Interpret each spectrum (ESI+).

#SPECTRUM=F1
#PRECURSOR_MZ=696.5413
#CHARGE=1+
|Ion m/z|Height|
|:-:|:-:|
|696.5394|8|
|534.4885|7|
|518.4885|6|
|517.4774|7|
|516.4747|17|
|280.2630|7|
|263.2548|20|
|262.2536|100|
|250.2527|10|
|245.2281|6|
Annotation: Likely formula C40H73NO8 ([M+H]+, ion C40H74NO8+). Confidence 0.99. Retention 599 s.
Assigned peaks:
- 250.2527 = C17H32N+
- 262.2536 = C18H32N+
- 280.2630 = C18H34NO+
- 534.4885 = C34H64NO3+
- 696.5394 = C40H74NO8+ (precursor)

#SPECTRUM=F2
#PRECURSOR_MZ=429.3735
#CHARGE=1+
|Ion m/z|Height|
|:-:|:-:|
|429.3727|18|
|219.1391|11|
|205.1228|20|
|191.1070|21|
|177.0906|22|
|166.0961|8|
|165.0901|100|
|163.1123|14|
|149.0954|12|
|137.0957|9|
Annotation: Ion formula C29H49O2+; adduct and structure open. Class: Prenol lipids. Confidence 0.98. Retention 640 s.
Assigned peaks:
- 137.0957 = C9H13O+
- 149.0954 = C10H13O+
- 163.1123 = C11H15O+
- 165.0901 = C10H13O2+
- 177.0906 = C11H13O2+
- 191.1070 = C12H15O2+
- 205.1228 = C13H17O2+
- 429.3727 = C29H49O2+ (precursor)
Candidates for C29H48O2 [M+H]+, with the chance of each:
- Cc1c(C)c2c(c(C)c1O)CCC(C)(C=CCC(C)CCCC(C)CCCC(C)C)O2 0.26
- something else 0.74

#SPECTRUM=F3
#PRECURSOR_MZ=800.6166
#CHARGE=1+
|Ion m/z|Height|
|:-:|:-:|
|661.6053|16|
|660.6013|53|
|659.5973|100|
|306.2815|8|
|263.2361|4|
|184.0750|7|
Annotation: Ion formula C45H87NO8P+; adduct and structure open. Class: Glycerophospholipids. Confidence 1.00. Retention 554 s.
Assigned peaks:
- 184.0750 = C12H10NO+
- 263.2361 = C18H31O+
- 659.5973 = C43H79O4+

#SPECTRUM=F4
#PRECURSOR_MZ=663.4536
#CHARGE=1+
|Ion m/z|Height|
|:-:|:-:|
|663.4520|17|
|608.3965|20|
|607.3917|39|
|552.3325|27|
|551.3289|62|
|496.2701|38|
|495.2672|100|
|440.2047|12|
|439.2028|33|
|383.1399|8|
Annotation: Putatively Tris(2,4-di-tert-butylphenyl)phosphate (C42H63O4P, [M+H]+): CC(C)(C)c1ccc(OP(=O)(Oc2ccc(C(C)(C)C)cc2C(C)(C)C)Oc2ccc(C(C)(C)C)cc2C(C)(C)C)c(C(C)(C)C)c1. Retention 712 s.
Assigned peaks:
- 383.1399 = C22H24O4P+
- 439.2028 = C26H32O4P+
- 495.2672 = C30H40O4P+
- 551.3289 = C34H48O4P+
- 607.3917 = C38H56O4P+
- 608.3965 = C38H57O4P+•
- 663.4520 = C42H64O4P+ (precursor)

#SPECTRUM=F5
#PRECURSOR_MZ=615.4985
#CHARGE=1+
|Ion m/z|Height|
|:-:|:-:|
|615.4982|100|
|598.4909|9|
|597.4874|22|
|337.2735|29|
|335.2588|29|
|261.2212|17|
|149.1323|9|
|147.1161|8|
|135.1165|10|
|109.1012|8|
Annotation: Ion formula C39H67O5+; adduct and structure open. Class: Glycerolipids. Confidence 1.00. Retention 630 s.
Assigned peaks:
- 109.1012 = C8H13+
- 135.1165 = C10H15+
- 147.1161 = C11H15+
- 149.1323 = C11H17+
- 261.2212 = C18H29O+
- 335.2588 = C21H35O3+
- 337.2735 = C21H37O3+
- 597.4874 = C39H65O4+
- 615.4982 = C39H67O5+ (precursor)

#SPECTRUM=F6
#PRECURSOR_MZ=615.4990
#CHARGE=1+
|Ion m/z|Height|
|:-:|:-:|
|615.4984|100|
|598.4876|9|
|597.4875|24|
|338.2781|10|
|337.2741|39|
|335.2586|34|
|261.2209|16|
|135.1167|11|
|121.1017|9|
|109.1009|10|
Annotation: Ion formula probably C39H67O5+. Retention 596 s.
Assigned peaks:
- 109.1009 = C8H13+
- 121.1017 = C9H13+
- 135.1167 = C10H15+
- 261.2209 = C18H29O+
- 335.2586 = C21H35O3+
- 337.2741 = C21H37O3+
- 597.4875 = C39H65O4+
- 615.4984 = C39H67O5+ (precursor)

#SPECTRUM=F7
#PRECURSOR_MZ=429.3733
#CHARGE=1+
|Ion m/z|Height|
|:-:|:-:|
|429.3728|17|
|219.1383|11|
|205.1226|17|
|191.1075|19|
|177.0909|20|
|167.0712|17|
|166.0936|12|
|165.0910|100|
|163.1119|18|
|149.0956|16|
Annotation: Ion formula probably C29H49O2+. Confidence 0.58. Retention 643 s.
Assigned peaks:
- 149.0956 = C10H13O+
- 163.1119 = C11H15O+
- 165.0910 = C10H13O2+
- 177.0909 = C11H13O2+
- 191.1075 = C12H15O2+
- 205.1226 = C13H17O2+
- 219.1383 = C14H19O2+
- 429.3728 = C29H49O2+ (precursor)

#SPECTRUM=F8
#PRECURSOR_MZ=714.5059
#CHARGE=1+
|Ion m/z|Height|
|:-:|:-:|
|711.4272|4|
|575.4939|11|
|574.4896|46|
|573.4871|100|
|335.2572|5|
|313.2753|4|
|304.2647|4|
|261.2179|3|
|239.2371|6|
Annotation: Lipid: PE 34:3 (C39H72NO8P, [M+H]+). Retention 788 s.
Assigned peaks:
- 239.2371 = C16H31O+
- 335.2572 = C21H35O3+
- 573.4871 = C37H65O4+

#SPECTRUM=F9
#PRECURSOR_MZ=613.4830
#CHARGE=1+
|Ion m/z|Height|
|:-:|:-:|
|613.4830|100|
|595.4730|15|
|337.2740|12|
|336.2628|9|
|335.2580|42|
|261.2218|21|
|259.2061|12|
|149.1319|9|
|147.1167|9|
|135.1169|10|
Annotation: Ion formula C39H65O5+; adduct and structure open. Confidence 1.00. Retention 578 s.
Assigned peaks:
- 135.1169 = C10H15+
- 147.1167 = C11H15+
- 149.1319 = C11H17+
- 259.2061 = C18H27O+
- 261.2218 = C18H29O+
- 335.2580 = C21H35O3+
- 337.2740 = C21H37O3+
- 595.4730 = C39H63O4+
- 613.4830 = C39H65O5+ (precursor)

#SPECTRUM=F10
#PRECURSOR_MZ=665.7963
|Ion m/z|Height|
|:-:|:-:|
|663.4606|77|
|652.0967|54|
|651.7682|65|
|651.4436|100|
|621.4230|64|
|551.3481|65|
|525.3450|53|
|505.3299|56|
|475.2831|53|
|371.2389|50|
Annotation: Unassigned. Retention 707 s.

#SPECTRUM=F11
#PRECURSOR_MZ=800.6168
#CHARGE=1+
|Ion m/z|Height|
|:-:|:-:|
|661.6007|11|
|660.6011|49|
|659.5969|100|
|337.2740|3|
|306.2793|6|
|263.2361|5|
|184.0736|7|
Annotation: Ion formula C45H87NO8P+; adduct and structure open. Class: Glycerophospholipids. Confidence 1.00. Retention 588 s.
Assigned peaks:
- 184.0736 = C5H15NO4P+
- 263.2361 = C18H31O+
- 306.2793 = C20H36NO+
- 659.5969 = C43H79O4+

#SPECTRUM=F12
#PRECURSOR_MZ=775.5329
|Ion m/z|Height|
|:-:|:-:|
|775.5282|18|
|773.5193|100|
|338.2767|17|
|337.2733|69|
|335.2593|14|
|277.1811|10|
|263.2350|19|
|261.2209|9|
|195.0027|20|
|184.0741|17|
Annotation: Not annotated. Retention 628 s.

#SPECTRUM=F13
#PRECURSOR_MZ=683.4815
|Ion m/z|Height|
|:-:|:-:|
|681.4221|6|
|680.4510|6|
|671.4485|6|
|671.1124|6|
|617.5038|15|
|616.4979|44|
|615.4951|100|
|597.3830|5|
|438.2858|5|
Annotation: Unknown. Retention 723 s.

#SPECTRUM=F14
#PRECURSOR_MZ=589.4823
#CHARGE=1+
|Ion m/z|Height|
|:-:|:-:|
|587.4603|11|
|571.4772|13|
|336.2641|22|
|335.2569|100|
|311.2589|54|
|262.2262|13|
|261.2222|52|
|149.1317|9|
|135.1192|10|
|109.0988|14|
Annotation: Likely formula C37H64O5 ([M+H]+, ion C37H65O5+). Class: Glycerolipids. Confidence 0.97. Retention 606 s.
Assigned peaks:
- 149.1317 = C11H17+
- 311.2589 = C19H35O3+
- 335.2569 = C21H35O3+

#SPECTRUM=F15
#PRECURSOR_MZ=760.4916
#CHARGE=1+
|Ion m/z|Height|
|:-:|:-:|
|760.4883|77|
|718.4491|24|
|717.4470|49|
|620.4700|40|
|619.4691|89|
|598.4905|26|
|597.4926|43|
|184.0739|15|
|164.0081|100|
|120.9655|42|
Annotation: Ion formula C41H72NNaO8P+; adduct and structure open. Confidence 0.98. Retention 609 s.
Assigned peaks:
- 164.0081 = C2H8NNaO4P+
- 619.4691 = C39H64NaO4+
- 717.4470 = C39H67NaO8P+
- 760.4883 = C41H72NNaO8P+ (precursor)

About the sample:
Source given for the study: food metagenome
Acquired on: maXis
Method: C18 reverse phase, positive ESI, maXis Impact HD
Material: food
Extract: ethanol-water
Data set: GFOP - Food - Plate1-26;28
Repository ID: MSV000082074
